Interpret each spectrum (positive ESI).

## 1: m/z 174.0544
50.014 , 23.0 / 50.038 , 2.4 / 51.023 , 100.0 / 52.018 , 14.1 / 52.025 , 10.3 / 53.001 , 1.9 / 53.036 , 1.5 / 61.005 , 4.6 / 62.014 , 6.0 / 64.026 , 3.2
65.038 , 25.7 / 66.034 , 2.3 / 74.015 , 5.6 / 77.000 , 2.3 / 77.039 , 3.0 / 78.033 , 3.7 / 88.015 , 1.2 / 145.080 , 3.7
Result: Ion formula probably C10H8NO2+. Another ion of the same compound would help confirm this. Retention time: 1.8 min.
Annotated peaks: 51.023 = C4H3+ loss of C6H5NO2; 52.018 = C3H2N+ loss of C7H6O2; 65.038 = C5H5+ loss of C5H3NO2

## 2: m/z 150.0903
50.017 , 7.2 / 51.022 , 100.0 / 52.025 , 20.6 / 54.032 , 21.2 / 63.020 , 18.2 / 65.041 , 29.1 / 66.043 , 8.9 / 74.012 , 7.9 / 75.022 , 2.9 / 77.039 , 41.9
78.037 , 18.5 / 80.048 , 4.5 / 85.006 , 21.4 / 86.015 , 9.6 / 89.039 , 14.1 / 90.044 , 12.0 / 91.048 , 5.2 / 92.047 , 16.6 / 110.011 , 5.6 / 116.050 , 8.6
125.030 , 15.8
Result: Ion C9H12NO+, likely [M+H]+ of C9H11NO; structure open. Retention time: 1.8 min.
Annotated peaks: 51.022 = C4H3+ loss of C5H9NO; 54.032 = C3H4N+ loss of C6H8O; 77.039 = C6H5+ loss of C3H7NO; 80.048 = C5H6N+ loss of C4H6O; 89.039 = C7H5+ loss of C2H7NO; 116.050 = C8H6N+ loss of CH6O
Candidates for C9H11NO [M+H]+, with the chance of each: 4-(Dimethylamino)benzaldehyde, CN(C)c1ccc(C=O)cc1: 0.22; 5-acetyl-2,3-dihydro-1H-pyrrolizine, CC(=O)c1ccc2n1CCC2: 0.05; other: 0.73

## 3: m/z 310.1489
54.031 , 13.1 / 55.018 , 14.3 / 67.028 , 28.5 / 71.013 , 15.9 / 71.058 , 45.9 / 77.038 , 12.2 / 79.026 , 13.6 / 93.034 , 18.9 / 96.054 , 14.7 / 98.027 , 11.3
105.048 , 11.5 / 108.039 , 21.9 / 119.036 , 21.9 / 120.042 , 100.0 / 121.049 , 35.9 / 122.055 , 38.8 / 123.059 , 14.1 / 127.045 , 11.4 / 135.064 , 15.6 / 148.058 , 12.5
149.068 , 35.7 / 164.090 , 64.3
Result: Composition C13H20N5O4+; not identified further. Likely class: Purine nucleosides. Retention time: 1.0 min.
Annotated peaks: 55.018 = C3H3O+; 67.028 = C3H3N2+; 71.013 = C3H3O2+; 77.038 = C6H5+; 93.034 = C6H5O+; 96.054 = C4H6N3+; 135.064 = C5H11O4+ loss of C8H9N5; 164.090 = C6H14NO4+ loss of C7H6N4

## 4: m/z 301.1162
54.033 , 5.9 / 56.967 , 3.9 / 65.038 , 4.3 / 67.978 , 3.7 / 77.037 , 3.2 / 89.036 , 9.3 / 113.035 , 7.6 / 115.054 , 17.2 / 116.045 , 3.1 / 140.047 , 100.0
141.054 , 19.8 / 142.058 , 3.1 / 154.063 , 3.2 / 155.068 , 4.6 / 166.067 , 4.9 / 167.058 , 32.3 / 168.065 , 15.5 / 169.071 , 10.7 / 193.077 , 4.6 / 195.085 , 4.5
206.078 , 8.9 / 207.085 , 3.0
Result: Ion C16H17N2O4+, likely [M+H]+ of C16H16N2O4; structure open. Retention time: 1.1 min.
Annotated peaks: 54.033 = C3H4N+; 65.038 = C5H5+; 113.035 = C4H5N2O2+ loss of C12H12O2; 115.054 = C9H7+ loss of C7H10N2O4; 141.054 = C7H9O3+ loss of C9H8N2O; 168.065 = C8H10NO3+ loss of C8H7NO; 193.077 = C13H9N2+ loss of C3H8O4
Candidates for C16H16N2O4 [M+H]+, with the chance of each: 3,4,5-trihydroxy-1-(9H-pyrido[3,4-b]indol-1-yl)pentan-1-one, O=C(CC(O)C(O)CO)c1nccc2c1[nH]c1ccccc12: 0.47; O=C(c1nccc2c1[nH]c1ccccc12)C(O)CC(O)CO (in silico): 0.03; other: 0.50

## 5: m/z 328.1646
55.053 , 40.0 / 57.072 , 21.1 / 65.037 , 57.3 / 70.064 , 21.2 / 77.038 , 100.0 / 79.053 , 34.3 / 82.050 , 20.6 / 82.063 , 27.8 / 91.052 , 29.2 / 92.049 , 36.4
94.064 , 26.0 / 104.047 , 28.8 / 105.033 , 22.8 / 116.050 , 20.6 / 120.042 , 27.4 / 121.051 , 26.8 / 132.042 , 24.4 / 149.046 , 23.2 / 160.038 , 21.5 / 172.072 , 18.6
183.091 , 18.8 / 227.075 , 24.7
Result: Composition C18H22N3O3+; not identified further. Another ion of the same compound would help confirm this. Retention time: 1.7 min.
Annotated peaks: 55.053 = C4H7+; 65.037 = C5H5+; 70.064 = C4H8N+; 77.038 = C6H5+; 79.053 = C6H7+; 92.049 = C6H6N+; 94.064 = C6H8N+; 105.033 = C7H5O+; 116.050 = C8H6N+; 160.038 = C9H6NO2+ loss of C9H16N2O; 172.072 = C6H10N3O3+ loss of C12H12; 183.091 = C12H11N2+ loss of C6H11NO3

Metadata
Organism: Antarctic bacteria
Acquired on: Agilent QTOF
Preparation in this study: In situ ethyl acetate extraction of 7-day cultures at 15 °C, dried, resuspended in methanol; 1 µL on Zorbax C8 RRHD column, water/acetonitrile gradient, Agilent QTOF MS/MS at 20 eV.
Medium: IMA
Project: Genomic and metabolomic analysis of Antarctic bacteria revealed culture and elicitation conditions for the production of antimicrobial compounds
